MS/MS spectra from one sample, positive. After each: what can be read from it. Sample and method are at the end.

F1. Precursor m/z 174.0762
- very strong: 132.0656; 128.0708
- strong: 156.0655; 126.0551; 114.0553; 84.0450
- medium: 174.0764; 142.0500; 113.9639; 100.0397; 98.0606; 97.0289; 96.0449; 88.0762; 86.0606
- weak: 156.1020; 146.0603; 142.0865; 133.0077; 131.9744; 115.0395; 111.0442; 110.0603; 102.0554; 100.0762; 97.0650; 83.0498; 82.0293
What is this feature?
C7H12NO4+; most likely C7H11NO4 as [M+H]+. No structure assigned. (p = 0.96). RT = 0.8 min.
Peak formulas, by exact mass: 174.0764: C7H12NO4+ precursor; 156.0655: C7H10NO3+ (H2O lost); 142.0500: C6H8NO3+ (CH4O lost); 132.0656: C5H10NO3+ (C2H2O lost); 128.0708: C6H10NO2+ (CH2O2 lost); 126.0551: C6H8NO2+ (CH4O2 lost); 114.0553: C5H8NO2+ (C2H4O2 lost); 100.0762: C5H10NO+ (C2H2O3 lost); 100.0397: C4H6NO2+ (C3H6O2 lost); 98.0606: C5H8NO+ (C2H4O3 lost); 97.0289: C5H5O2+ (C2H7NO2 lost); 96.0449: C5H6NO+ (C2H6O3 lost); 88.0762: C4H10NO+ (C3H2O3 lost); 86.0606: C4H8NO+ (C3H4O3 lost); 84.0450: C4H6NO+ (C3H6O3 lost)

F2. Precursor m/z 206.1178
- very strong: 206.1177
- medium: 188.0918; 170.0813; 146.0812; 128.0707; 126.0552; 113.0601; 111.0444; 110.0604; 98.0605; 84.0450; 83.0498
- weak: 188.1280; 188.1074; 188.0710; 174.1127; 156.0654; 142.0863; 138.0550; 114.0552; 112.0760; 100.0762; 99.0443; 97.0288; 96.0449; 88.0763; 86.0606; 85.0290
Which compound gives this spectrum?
Ion formula C12H16NO2+; adduct and structure open. (p = 0.97). RT = 0.9 min.
Peak formulas, by exact mass: 206.1177: C12H16NO2+ precursor; 188.1074: C12H14NO+ (H2O lost); 142.0863: C7H12NO2+ (C5H4 lost); 138.0550: C7H8NO2+ (C5H8 lost); 128.0707: C6H10NO2+ (C6H6 lost); 126.0552: C6H8NO2+ (C6H8 lost); 114.0552: C5H8NO2+ (C7H8 lost); 113.0601: C6H9O2+ (C6H7N lost); 112.0760: C6H10NO+ (C6H6O lost); 111.0444: C6H7O2+ (C6H9N lost); 110.0604: C6H8NO+ (C6H8O lost); 100.0762: C5H10NO+ (C7H6O lost); 99.0443: C5H7O2+ (C7H9N lost); 98.0605: C5H8NO+ (C7H8O lost); 97.0288: C5H5O2+ (C7H11N lost); 96.0449: C5H6NO+ (C7H10O lost); 88.0763: C4H10NO+ (C8H6O lost); 86.0606: C4H8NO+ (C8H8O lost); 85.0290: C4H5O2+ (C8H11N lost); 84.0450: C4H6NO+ (C8H10O lost); 83.0498: C5H7O+ (C7H9NO lost)

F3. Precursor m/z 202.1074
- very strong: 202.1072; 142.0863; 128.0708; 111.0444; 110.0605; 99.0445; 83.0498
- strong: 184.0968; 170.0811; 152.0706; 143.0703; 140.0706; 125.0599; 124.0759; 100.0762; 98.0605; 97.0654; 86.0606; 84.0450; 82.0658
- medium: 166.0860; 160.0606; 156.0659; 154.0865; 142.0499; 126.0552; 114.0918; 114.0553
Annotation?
Ion formula C9H16NO4+; adduct and structure open. (p = 1.00). RT = 0.9 min.
Peak formulas, by exact mass: 202.1072: C9H16NO4+ precursor; 184.0968: C9H14NO3+ (H2O lost); 170.0811: C8H12NO3+ (CH4O lost); 166.0860: C9H12NO2+ (2 H2O lost); 160.0606: C6H10NO4+ (C3H6 lost); 156.0659: C7H10NO3+ (C2H6O lost); 154.0865: C8H12NO2+ (CH4O2 lost); 152.0706: C8H10NO2+ (CH6O2 lost); 143.0703: C7H11O3+ (C2H5NO lost); 142.0863: C7H12NO2+ (C2H4O2 lost); 142.0499: C6H8NO3+ (C3H8O lost); 140.0706: C7H10NO2+ (C2H6O2 lost); 128.0708: C6H10NO2+ (C3H6O2 lost); 126.0552: C6H8NO2+ (C3H8O2 lost); 125.0599: C7H9O2+ (C2H7NO2 lost); 124.0759: C7H10NO+ (C2H6O3 lost); 114.0918: C6H12NO+ (C3H4O3 lost); 114.0553: C5H8NO2+ (C4H8O2 lost); 111.0444: C6H7O2+ (C3H9NO2 lost); 110.0605: C6H8NO+ (C3H8O3 lost); 100.0762: C5H10NO+ (C4H6O3 lost); 99.0445: C5H7O2+ (C4H9NO2 lost); 98.0605: C5H8NO+ (C4H8O3 lost); 97.0654: C6H9O+ (C3H7NO3 lost); 86.0606: C4H8NO+ (C5H8O3 lost); 84.0450: C4H6NO+ (C5H10O3 lost); 83.0498: C5H7O+ (C4H9NO3 lost); 82.0658: C5H8N+ (C4H8O4 lost)

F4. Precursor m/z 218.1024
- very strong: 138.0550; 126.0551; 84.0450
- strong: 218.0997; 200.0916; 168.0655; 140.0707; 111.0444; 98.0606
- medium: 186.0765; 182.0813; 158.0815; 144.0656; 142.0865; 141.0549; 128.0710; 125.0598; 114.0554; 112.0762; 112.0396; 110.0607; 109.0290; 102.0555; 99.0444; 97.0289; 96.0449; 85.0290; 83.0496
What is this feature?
Ion formula C9H16NO5+; adduct and structure open. (p = 1.00). RT = 0.9 min.
Peak formulas, by exact mass: 200.0916: C9H14NO4+ (H2O lost); 186.0765: C8H12NO4+ (CH4O lost); 182.0813: C9H12NO3+ (2 H2O lost); 168.0655: C8H10NO3+ (CH6O2 lost); 158.0815: C7H12NO3+ (C2H4O2 lost); 144.0656: C6H10NO3+ (C3H6O2 lost); 142.0865: C7H12NO2+ (C2H4O3 lost); 141.0549: C7H9O3+ (C2H7NO2 lost); 140.0707: C7H10NO2+ (C2H6O3 lost); 138.0550: C7H8NO2+ (C2H8O3 lost); 128.0710: C6H10NO2+ (C3H6O3 lost); 126.0551: C6H8NO2+ (C3H8O3 lost); 125.0598: C7H9O2+ (C2H7NO3 lost); 114.0554: C5H8NO2+ (C4H8O3 lost); 112.0762: C6H10NO+ (C3H6O4 lost); 112.0396: C5H6NO2+ (C4H10O3 lost); 111.0444: C6H7O2+ (C3H9NO3 lost); 110.0607: C6H8NO+ (C3H8O4 lost); 109.0290: C6H5O2+ (C3H11NO3 lost); 102.0555: C4H8NO2+ (C5H8O3 lost); 99.0444: C5H7O2+ (C4H9NO3 lost); 98.0606: C5H8NO+ (C4H8O4 lost); 97.0289: C5H5O2+ (C4H11NO3 lost); 96.0449: C5H6NO+ (C4H10O4 lost); 85.0290: C4H5O2+ (C5H11NO3 lost); 84.0450: C4H6NO+ (C5H10O4 lost); 83.0496: C5H7O+ (C4H9NO4 lost)

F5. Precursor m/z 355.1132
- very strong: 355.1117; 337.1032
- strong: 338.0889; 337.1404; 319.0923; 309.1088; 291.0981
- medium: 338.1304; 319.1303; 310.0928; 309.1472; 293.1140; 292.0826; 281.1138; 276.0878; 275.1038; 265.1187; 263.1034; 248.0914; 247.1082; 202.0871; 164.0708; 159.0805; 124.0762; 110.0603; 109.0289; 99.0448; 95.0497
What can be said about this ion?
C15H19N2O8+; most likely C15H18N2O8 as [M+H]+. No structure assigned. (p = 0.85). RT = 1.0 min.
Peak formulas, by exact mass: 355.1117: C15H19N2O8+ precursor; 338.0889: C15H16NO8+ (NH3 lost); 337.1032: C15H17N2O7+ (H2O lost); 319.0923: C15H15N2O6+ (2 H2O lost); 310.0928: C14H16NO7+ (CH3NO lost); 309.1088: C14H17N2O6+ (CH2O2 lost); 293.1140: C14H17N2O5+ (CH2O3 lost); 292.0826: C14H14NO6+ (CH5NO2 lost); 291.0981: C14H15N2O5+ (CH2O2 + H2O lost); 281.1138: C13H17N2O5+ (C2H2O3 lost); 276.0878: C14H14NO5+ (CH5NO3 lost); 275.1038: C14H15N2O4+ (CH4O4 lost); 265.1187: C13H17N2O4+ (C2H2O4 lost); 263.1034: C13H15N2O4+ (C2H4O4 lost); 247.1082: C13H15N2O3+ (C2H4O5 lost); 202.0871: C12H12NO2+ (C3H7NO6 lost); 164.0708: C9H10NO2+ (C6H9NO6 lost); 159.0805: C11H11O+ (C4H8N2O7 lost); 124.0762: C7H10NO+; 110.0603: C6H8NO+; 109.0289: C6H5O2+; 99.0448: C5H7O2+; 95.0497: C6H7O+

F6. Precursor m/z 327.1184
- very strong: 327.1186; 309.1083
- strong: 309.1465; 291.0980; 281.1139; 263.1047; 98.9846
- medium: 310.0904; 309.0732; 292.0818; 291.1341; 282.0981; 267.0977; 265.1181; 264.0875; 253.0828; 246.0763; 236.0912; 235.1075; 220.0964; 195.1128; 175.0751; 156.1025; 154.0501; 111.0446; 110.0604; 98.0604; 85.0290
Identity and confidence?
Ion formula C14H19N2O7+; adduct and structure open. (p = 0.92). RT = 1.0 min.
Peak formulas, by exact mass: 327.1186: C14H19N2O7+ precursor; 309.1083: C14H17N2O6+ (H2O lost); 292.0818: C14H14NO6+ (H2O + NH3 lost); 291.0980: C14H15N2O5+ (2 H2O lost); 282.0981: C13H16NO6+ (CH3NO lost); 281.1139: C13H17N2O5+ (CH2O2 lost); 267.0977: C12H15N2O5+ (C2H4O2 lost); 265.1181: C13H17N2O4+ (CH2O3 lost); 264.0875: C13H14NO5+ (CH5NO2 lost); 253.0828: C11H13N2O5+ (C3H6O2 lost); 246.0763: C13H12NO4+ (CH7NO3 lost); 235.1075: C12H15N2O3+ (C2H4O4 lost); 195.1128: C10H15N2O2+ (C4H4O5 lost); 175.0751: C11H11O2+ (C3H8N2O5 lost); 156.1025: C8H14NO2+ (C6H5NO5 lost); 154.0501: C7H8NO3+ (C7H11NO4 lost); 111.0446: C6H7O2+; 110.0604: C6H8NO+; 98.0604: C5H8NO+; 85.0290: C4H5O2+

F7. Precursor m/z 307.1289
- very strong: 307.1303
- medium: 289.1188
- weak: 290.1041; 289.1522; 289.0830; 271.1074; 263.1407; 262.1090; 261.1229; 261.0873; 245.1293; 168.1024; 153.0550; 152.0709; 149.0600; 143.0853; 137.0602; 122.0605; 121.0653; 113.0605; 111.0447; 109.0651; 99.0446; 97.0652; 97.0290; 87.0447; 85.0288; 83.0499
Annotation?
Ion formula C15H19N2O5+; adduct and structure open. (p = 0.96). RT = 1.0 min.
Peak formulas, by exact mass: 307.1303: C15H19N2O5+ precursor; 290.1041: C15H16NO5+ (NH3 lost); 289.1188: C15H17N2O4+ (H2O lost); 263.1407: C14H19N2O3+ (CO2 lost); 262.1090: C14H16NO4+ (CH3NO lost); 261.0873: C13H13N2O4+ (C2H6O lost); 245.1293: C14H17N2O2+ (CH2O3 lost); 168.1024: C9H14NO2+ (C6H5NO3 lost); 153.0550: C8H9O3+ (C7H10N2O2 lost); 152.0709: C8H10NO2+ (C7H9NO3 lost); 149.0600: C9H9O2+ (C6H10N2O3 lost); 143.0853: C11H11+ (C4H8N2O5 lost); 137.0602: C8H9O2+ (C7H10N2O3 lost); 122.0605: C7H8NO+ (C8H11NO4 lost); 121.0653: C8H9O+ (C7H10N2O4 lost); 113.0605: C6H9O2+ (C9H10N2O3 lost); 111.0447: C6H7O2+ (C9H12N2O3 lost); 109.0651: C7H9O+ (C8H10N2O4 lost); 99.0446: C5H7O2+; 97.0652: C6H9O+; 97.0290: C5H5O2+; 87.0447: C4H7O2+; 85.0288: C4H5O2+; 83.0499: C5H7O+

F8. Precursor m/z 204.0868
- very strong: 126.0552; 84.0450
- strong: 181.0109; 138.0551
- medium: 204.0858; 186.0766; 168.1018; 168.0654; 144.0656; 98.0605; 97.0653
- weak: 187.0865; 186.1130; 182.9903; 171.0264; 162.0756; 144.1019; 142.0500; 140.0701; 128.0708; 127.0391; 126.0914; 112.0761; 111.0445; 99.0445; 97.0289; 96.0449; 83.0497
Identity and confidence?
Ion formula C8H14NO5+; adduct and structure open. (p = 1.00). RT = 1.0 min.
Peak formulas, by exact mass: 204.0858: C8H14NO5+ precursor; 186.0766: C8H12NO4+ (H2O lost); 168.0654: C8H10NO3+ (2 H2O lost); 162.0756: C6H12NO4+ (C2H2O lost); 144.0656: C6H10NO3+ (C2H4O2 lost); 142.0500: C6H8NO3+ (C2H6O2 lost); 138.0551: C7H8NO2+ (CH6O3 lost); 127.0391: C6H7O3+ (C2H7NO2 lost); 126.0914: C7H12NO+ (CH2O4 lost); 126.0552: C6H8NO2+ (C2H6O3 lost); 111.0445: C6H7O2+ (C2H7NO3 lost); 98.0605: C5H8NO+ (C3H6O4 lost); 97.0653: C6H9O+ (C2H5NO4 lost); 97.0289: C5H5O2+ (C3H9NO3 lost); 96.0449: C5H6NO+ (C3H8O4 lost); 84.0450: C4H6NO+ (C4H8O4 lost); 83.0497: C5H7O+ (C3H7NO4 lost)

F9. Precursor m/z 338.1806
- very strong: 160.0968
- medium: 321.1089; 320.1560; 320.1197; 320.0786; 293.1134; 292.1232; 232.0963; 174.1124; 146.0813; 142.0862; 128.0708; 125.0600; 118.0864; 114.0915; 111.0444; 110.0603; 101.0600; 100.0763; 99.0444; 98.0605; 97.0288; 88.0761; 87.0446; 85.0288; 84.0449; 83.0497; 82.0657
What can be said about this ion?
C14H28NO8+; most likely C14H27NO8 as [M+H]+. No structure assigned. Likely class: Organooxygen compounds. (p = 0.94). RT = 1.0 min.
Peak formulas, by exact mass: 174.1124: C8H16NO3+ (C6H12O5 lost); 160.0968: C7H14NO3+ (C7H14O5 lost); 146.0813: C6H12NO3+ (C8H16O5 lost); 142.0862: C7H12NO2+ (C7H16O6 lost); 128.0708: C6H10NO2+; 125.0600: C7H9O2+; 118.0864: C5H12NO2+; 114.0915: C6H12NO+; 111.0444: C6H7O2+; 110.0603: C6H8NO+; 101.0600: C5H9O2+; 100.0763: C5H10NO+; 99.0444: C5H7O2+; 98.0605: C5H8NO+; 97.0288: C5H5O2+; 88.0761: C4H10NO+; 87.0446: C4H7O2+; 85.0288: C4H5O2+; 84.0449: C4H6NO+; 83.0497: C5H7O+; 82.0657: C5H8N+

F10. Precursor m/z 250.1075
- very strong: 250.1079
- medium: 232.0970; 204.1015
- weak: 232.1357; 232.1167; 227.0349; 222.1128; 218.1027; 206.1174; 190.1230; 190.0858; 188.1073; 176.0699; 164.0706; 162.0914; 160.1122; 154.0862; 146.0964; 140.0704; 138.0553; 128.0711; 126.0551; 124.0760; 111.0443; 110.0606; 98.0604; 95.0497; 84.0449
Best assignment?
Ion formula C13H16NO4+; adduct and structure open. (p = 0.99). RT = 1.0 min.
Peak formulas, by exact mass: 250.1079: C13H16NO4+ precursor; 232.0970: C13H14NO3+ (H2O lost); 222.1128: C12H16NO3+ (CO lost); 206.1174: C12H16NO2+ (CO2 lost); 188.1073: C12H14NO+ (CH2O3 lost); 164.0706: C9H10NO2+ (C4H6O2 lost); 162.0914: C10H12NO+ (C3H4O3 lost); 160.1122: C11H14N+ (C2H2O4 lost); 154.0862: C8H12NO2+ (C5H4O2 lost); 146.0964: C10H12N+ (C3H4O4 lost); 140.0704: C7H10NO2+ (C6H6O2 lost); 138.0553: C7H8NO2+ (C6H8O2 lost); 128.0711: C6H10NO2+ (C7H6O2 lost); 126.0551: C6H8NO2+ (C7H8O2 lost); 124.0760: C7H10NO+ (C6H6O3 lost); 111.0443: C6H7O2+ (C7H9NO2 lost); 110.0606: C6H8NO+ (C7H8O3 lost); 98.0604: C5H8NO+ (C8H8O3 lost); 95.0497: C6H7O+ (C7H9NO3 lost); 84.0449: C4H6NO+ (C9H10O3 lost)

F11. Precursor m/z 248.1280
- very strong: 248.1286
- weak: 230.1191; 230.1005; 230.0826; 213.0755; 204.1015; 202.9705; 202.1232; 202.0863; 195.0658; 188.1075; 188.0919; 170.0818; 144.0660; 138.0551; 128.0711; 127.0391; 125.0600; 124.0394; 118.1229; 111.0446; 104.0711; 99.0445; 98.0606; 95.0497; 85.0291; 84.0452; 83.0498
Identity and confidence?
Ion formula C14H18NO3+; adduct and structure open. (p = 0.98). RT = 1.0 min.
Peak formulas, by exact mass: 248.1286: C14H18NO3+ precursor; 230.1191: C14H16NO2+ (H2O lost); 202.1232: C13H16NO+ (CH2O2 lost); 202.0863: C12H12NO2+ (C2H6O lost); 188.1075: C12H14NO+ (C2H4O2 lost); 170.0818: C8H12NO3+ (C6H6 lost); 144.0660: C6H10NO3+ (C8H8 lost); 138.0551: C7H8NO2+ (C7H10O lost); 128.0711: C6H10NO2+ (C8H8O lost); 127.0391: C6H7O3+ (C8H11N lost); 125.0600: C7H9O2+ (C7H9NO lost); 124.0394: C6H6NO2+ (C8H12O lost); 111.0446: C6H7O2+ (C8H11NO lost); 104.0711: C4H10NO2+ (C10H8O lost); 99.0445: C5H7O2+ (C9H11NO lost); 98.0606: C5H8NO+ (C9H10O2 lost); 95.0497: C6H7O+ (C8H11NO2 lost); 85.0291: C4H5O2+ (C10H13NO lost); 84.0452: C4H6NO+ (C10H12O2 lost); 83.0498: C5H7O+ (C9H11NO2 lost)

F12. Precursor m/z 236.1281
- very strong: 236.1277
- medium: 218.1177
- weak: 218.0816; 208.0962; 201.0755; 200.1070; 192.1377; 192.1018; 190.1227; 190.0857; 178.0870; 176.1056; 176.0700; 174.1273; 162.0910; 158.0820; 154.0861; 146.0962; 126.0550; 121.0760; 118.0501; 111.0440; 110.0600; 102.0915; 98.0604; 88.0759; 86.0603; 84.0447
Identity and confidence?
Ion formula C13H18NO3+; adduct and structure open. (p = 0.99). RT = 1.0 min.
Peak formulas, by exact mass: 236.1277: C13H18NO3+ precursor; 218.1177: C13H16NO2+ (H2O lost); 200.1070: C13H14NO+ (2 H2O lost); 192.1018: C11H14NO2+ (C2H4O lost); 190.1227: C12H16NO+ (CH2O2 lost); 178.0870: C10H12NO2+ (C3H6O lost); 174.1273: C12H16N+ (CH2O3 lost); 162.0910: C10H12NO+ (C3H6O2 lost); 158.0820: C7H12NO3+ (C6H6 lost); 154.0861: C8H12NO2+ (C5H6O lost); 146.0962: C10H12N+ (C3H6O3 lost); 126.0550: C6H8NO2+ (C7H10O lost); 118.0501: C4H8NO3+ (C9H10 lost); 111.0440: C6H7O2+ (C7H11NO lost); 110.0600: C6H8NO+ (C7H10O2 lost); 102.0915: C5H12NO+ (C8H6O2 lost); 98.0604: C5H8NO+ (C8H10O2 lost); 88.0759: C4H10NO+ (C9H8O2 lost); 86.0603: C4H8NO+ (C9H10O2 lost); 84.0447: C4H6NO+ (C9H12O2 lost)

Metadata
Source given for the study: environmental samples
Instrument: Q Exactive
Preparation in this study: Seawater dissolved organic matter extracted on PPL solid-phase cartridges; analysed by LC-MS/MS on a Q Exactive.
Extract: PPL solid phase extraction
Setting: coastal survey (SMART)
Material: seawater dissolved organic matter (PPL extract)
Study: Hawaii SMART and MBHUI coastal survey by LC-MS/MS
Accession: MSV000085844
